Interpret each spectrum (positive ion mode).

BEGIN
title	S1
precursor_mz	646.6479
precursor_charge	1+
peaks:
[264.2675, 38%] (C18H34N+); [264.9287, 1%]; [266.2746, 1%]; [278.2713, 41%]
[282.2814, 3%]; [292.2804, 10%]; [296.2531, 3%]; [368.3922, 3%]
[382.3579, 3%]; [616.6108, 17%]; [628.6044, 100%]; [629.3154, 4%]
END
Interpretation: Level 3: Cer 18:1;O2/25:0 | C43H85NO3 | [M+H-H2O]+. Retention time: 1527 s.

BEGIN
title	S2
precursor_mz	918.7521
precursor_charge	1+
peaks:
[267.2912, 1%]; [269.2501, 2%]; [285.3099, 2%]; [287.2636, 2%]
[293.3106, 3%]; [311.2320, 10%]; [315.2025, 2%]; [317.2271, 2%]
[337.3086, 4%] (C22H41O2+); [339.3062, 5%]; [571.5852, 4%]; [573.4869, 100%] (C37H65O4+)
[575.4733, 2%]; [595.4695, 3%]; [597.4755, 54%] (C38H63NO4+•); [599.4912, 29%] (C38H65NO4+•)
[601.5186, 2%]; [619.4742, 7%]; [621.4720, 16%] (C40H63NO4+•); [623.4933, 14%]
[625.5203, 7%] (C41H69O4+); [635.4579, 2%]; [647.4937, 21%]; [649.5055, 2%]
[883.7327, 7%]; [901.7097, 73%]; [902.3561, 2%]; [918.7571, 3%] (C59H100NO6+ precursor)
END
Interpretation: Composition C59H100NO6+; not identified further. Likely class: Glycerolipids. Retention time: 1577 s.

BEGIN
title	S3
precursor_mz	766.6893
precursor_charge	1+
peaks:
[95.0852, 35%] (C7H11+); [97.1009, 10%] (C7H13+); [109.1010, 26%] (C8H13+); [111.1167, 8%] (C8H15+)
[121.1011, 9%] (C9H13+); [123.1167, 13%] (C9H15+); [135.1168, 11%] (C10H15+); [137.1326, 11%] (C10H17+)
[155.1431, 14%] (C10H19O+); [183.1745, 11%] (C12H23O+); [211.2058, 11%] (C14H27O+); [237.2214, 7%] (C16H29O+)
[239.2369, 12%] (C16H31O+); [265.2524, 17%] (C18H33O+); [467.4092, 99%] (C29H55O4+); [468.4128, 46%]
[493.4250, 100%] (C31H57O4+); [494.4283, 52%]; [495.4409, 38%] (C31H59O4+); [496.4439, 19%]
[521.4563, 67%] (C33H61O4+); [522.4596, 37%]; [523.4716, 11%] (C33H63O4+); [524.4766, 6%]
[549.4873, 54%] (C35H65O4+); [550.4912, 34%]; [577.5184, 49%] (C37H69O4+); [578.5219, 33%]
END
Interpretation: triacylglycerol; TG 44:1; C47H88O6; [M+NH4]+. Retention time: 1584 s.

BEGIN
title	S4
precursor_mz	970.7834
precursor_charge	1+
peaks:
[91.0538, 100%] (C7H7+); [93.0695, 58%] (C7H9+); [95.0852, 75%] (C7H11+); [105.0696, 73%] (C8H9+)
[107.0853, 42%] (C8H11+); [109.1010, 44%] (C8H13+); [117.0697, 55%] (C9H9+); [119.0854, 85%] (C9H11+)
[121.1010, 63%] (C9H13+); [129.0698, 36%] (C10H9+); [131.0854, 77%] (C10H11+); [133.1011, 73%] (C10H13+)
[135.1167, 46%] (C10H15+); [143.0854, 27%] (C11H11+); [145.1010, 51%] (C11H13+); [147.1168, 41%] (C11H15+)
[157.1010, 31%] (C12H13+); [159.1167, 32%] (C12H15+); [171.1166, 35%] (C13H15+); [185.1324, 27%] (C14H17+)
[201.1637, 28%] (C15H21+); [203.1794, 62%] (C15H23+); [269.2262, 27%] (C20H29+); [339.2890, 96%] (C21H39O3+)
[625.5182, 64%] (C41H69O4+); [626.5223, 41%]; [649.5187, 53%] (C43H69O4+); [650.5223, 39%]
END
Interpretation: [M+NH4]+ of TG 60:11, C63H100O6 (rule-based lipid annotation). Retention time: 1599 s.

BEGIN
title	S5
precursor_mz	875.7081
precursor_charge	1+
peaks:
[93.0697, 1%] (C7H9+); [95.0853, 1%] (C7H11+); [109.1011, 1%] (C8H13+); [121.1012, 1%] (C9H13+)
[123.1169, 1%] (C9H15+); [135.1169, 1%] (C10H15+); [163.1483, 1%] (C12H19+); [263.2370, 1%] (C18H31O+)
[301.2141, 1%] (C18H30NaO2+); [313.2734, 1%] (C19H37O3+); [337.2742, 1%] (C21H37O3+); [571.4725, 2%] (C37H63O4+)
[573.4880, 6%] (C37H65O4+); [574.4916, 1%]; [575.5037, 10%] (C37H67O4+); [576.5068, 3%]
[577.5184, 1%]; [593.4552, 4%]; [594.4594, 1%]; [595.4705, 9%]
[596.4726, 2%]; [597.4860, 17%]; [598.4908, 5%]; [599.5023, 3%]
[619.4700, 14%] (C39H64NaO4+); [620.4738, 3%]; [621.4861, 3%]; [875.7106, 100%] (C55H96NaO6+ precursor)
END
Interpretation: Likely formula C55H96O6 ([M+Na]+, ion C55H96NaO6+). Likely class: Glycerolipids. Retention time: 1610 s.

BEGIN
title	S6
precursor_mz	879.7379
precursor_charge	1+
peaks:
[95.0853, 2%] (C7H11+); [97.1010, 1%] (C7H13+); [97.8617, 3%]; [109.1011, 1%] (C8H13+)
[121.1013, 1%] (C9H13+); [123.1170, 1%] (C9H15+); [135.1170, 1%] (C10H15+); [137.1326, 1%]
[239.2371, 1%] (C16H31O+); [263.2371, 1%] (C18H31O+); [264.2686, 2%]; [265.2526, 2%] (C18H33O+)
[303.2299, 1%] (C18H32NaO2+); [575.5037, 11%] (C37H67O4+); [576.5072, 4%]; [577.5188, 10%] (C37H69O4+)
[578.5228, 3%]; [597.4853, 13%]; [598.4897, 4%]; [599.5010, 10%]
[600.5045, 3%]; [601.5191, 11%] (C39H69O4+); [602.5228, 4%]; [603.5347, 1%] (C39H71O4+)
[623.5015, 15%] (C39H68NaO4+); [624.5044, 5%]; [625.5162, 1%]; [879.7407, 100%] (C55H100NaO6+ precursor)
END
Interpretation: Likely formula C55H100O6 ([M+Na]+, ion C55H100NaO6+). Likely class: Glycerolipids. Retention time: 1657 s.

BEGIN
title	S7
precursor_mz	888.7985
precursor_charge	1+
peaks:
[93.0696, 3%]; [95.0852, 15%] (C7H11+); [97.1009, 7%] (C7H13+); [107.0853, 3%]
[109.1010, 12%] (C8H13+); [111.1166, 5%] (C8H15+); [121.1010, 9%] (C9H13+); [123.1167, 6%] (C9H15+)
[135.1168, 10%] (C10H15+); [137.1324, 4%]; [149.1324, 6%] (C11H17+); [151.1481, 3%]
[153.1274, 2%]; [163.1483, 2%]; [165.1634, 3%]; [233.2264, 2%]
[247.2421, 5%] (C18H31+); [251.2366, 5%] (C17H31O+); [263.2368, 5%] (C18H31O+); [265.2523, 16%] (C18H33O+)
[327.2891, 2%]; [339.2892, 4%] (C21H39O3+); [575.5032, 2%]; [589.5189, 100%] (C38H69O4+)
[591.5345, 31%] (C38H71O4+); [601.5184, 33%] (C39H69O4+); [603.5339, 39%] (C39H71O4+); [617.5519, 2%]
END
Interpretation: Level 3: TG 53:3 | C56H102O6 | [M+NH4]+. Sum composition; the individual chains are not resolved. Retention time: 1662 s.

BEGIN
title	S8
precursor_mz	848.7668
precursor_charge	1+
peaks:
[93.0695, 3%]; [95.0851, 23%] (C7H11+); [97.1008, 7%] (C7H13+); [107.0853, 3%]
[109.1010, 16%] (C8H13+); [111.1166, 4%] (C8H15+); [121.1009, 10%] (C9H13+); [123.1167, 11%] (C9H15+)
[135.1167, 9%] (C10H15+); [137.1323, 6%] (C10H17+); [149.1323, 5%] (C11H17+); [151.1482, 3%]
[163.1479, 3%]; [219.2107, 4%] (C16H27+); [237.2213, 5%] (C16H29O+); [239.2366, 15%] (C16H31O+)
[245.2268, 3%]; [247.2419, 4%]; [263.2370, 6%] (C18H31O+); [265.2524, 9%] (C18H33O+)
[313.2735, 17%] (C19H37O3+); [339.2886, 5%] (C21H39O3+); [547.4720, 4%]; [549.4869, 62%] (C35H65O4+)
[551.5028, 55%] (C35H67O4+); [575.5027, 100%] (C37H67O4+); [577.5178, 46%] (C37H69O4+); [603.5333, 11%] (C39H71O4+)
END
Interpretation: Lipid: TG 50:2 (C53H98O6, [M+NH4]+). Retention time: 1664 s.

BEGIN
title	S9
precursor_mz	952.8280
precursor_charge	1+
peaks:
[91.0539, 15%] (C7H7+); [93.0696, 20%] (C7H9+); [95.0851, 50%] (C7H11+); [97.1008, 15%] (C7H13+)
[105.0696, 17%] (C8H9+); [107.0854, 16%] (C8H11+); [109.1010, 32%] (C8H13+); [119.0854, 21%] (C9H11+)
[121.1010, 43%] (C9H13+); [123.1167, 17%] (C9H15+); [133.1011, 20%] (C10H13+); [135.1168, 38%] (C10H15+)
[145.1009, 13%] (C11H13+); [149.1323, 22%] (C11H17+); [203.1793, 24%] (C15H23+); [247.2420, 15%] (C18H31+)
[265.2521, 38%] (C18H33O+); [297.2568, 16%] (C22H33+); [315.2679, 50%] (C22H35O+); [316.2716, 22%]
[333.2786, 69%] (C22H37O2+); [339.2890, 34%] (C21H39O3+); [340.2921, 13%]; [603.5339, 69%] (C39H71O4+)
[604.5378, 66%]; [653.5493, 66%] (C43H73O4+); [654.5533, 100%]; [936.8109, 23%] (C61H108O6+•)
END
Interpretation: [M+NH4]+ of TG 58:6, C61H106O6 (rule-based lipid annotation). Retention time: 1666 s.

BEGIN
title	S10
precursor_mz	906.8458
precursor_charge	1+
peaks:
[95.0852, 11%] (C7H11+); [97.1009, 6%] (C7H13+); [109.1010, 7%] (C8H13+); [111.1166, 4%]
[121.1011, 3%]; [123.1168, 5%] (C9H15+); [125.1325, 1%]; [135.1167, 4%]
[137.1325, 3%]; [149.1321, 2%]; [151.1478, 2%]; [165.1629, 1%]
[239.2367, 2%]; [247.2419, 3%]; [249.2579, 2%]; [265.2523, 8%] (C18H33O+)
[267.2681, 6%] (C18H35O+); [341.3052, 3%]; [551.5029, 1%]; [577.5183, 6%] (C37H69O4+)
[579.5339, 8%] (C37H71O4+); [605.5499, 100%] (C39H73O4+); [607.5651, 49%] (C39H75O4+); [633.5809, 15%] (C41H77O4+)
END
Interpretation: Level 3: TG 54:1 | C57H108O6 | [M+NH4]+. Retention time: 1747 s.

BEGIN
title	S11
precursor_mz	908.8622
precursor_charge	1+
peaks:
[95.0852, 9%] (C7H11+); [97.1008, 5%] (C7H13+); [109.1010, 7%] (C8H13+); [111.1167, 3%]
[123.1168, 4%] (C9H15+); [125.1325, 1%]; [137.1325, 2%]; [151.1484, 1%]
[239.2367, 2%]; [249.2577, 1%]; [267.2680, 7%] (C18H35O+); [283.2633, 1%]
[341.3043, 2%]; [523.4723, 2%]; [551.5032, 6%] (C35H67O4+); [579.5342, 10%] (C37H71O4+)
[607.5649, 100%] (C39H75O4+); [635.5959, 20%] (C41H79O4+); [649.6099, 1%]; [663.6281, 3%]
END
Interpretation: [M+NH4]+ of TG 54:0, C57H110O6 (rule-based lipid annotation). Retention time: 1803 s.

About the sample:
Organism: Homo sapiens
Sample metadata: method: LC-MS positive mode, Orbitrap Velos, CSH column; extract: modified Folch chloroform/methanol; material: plasma
Study: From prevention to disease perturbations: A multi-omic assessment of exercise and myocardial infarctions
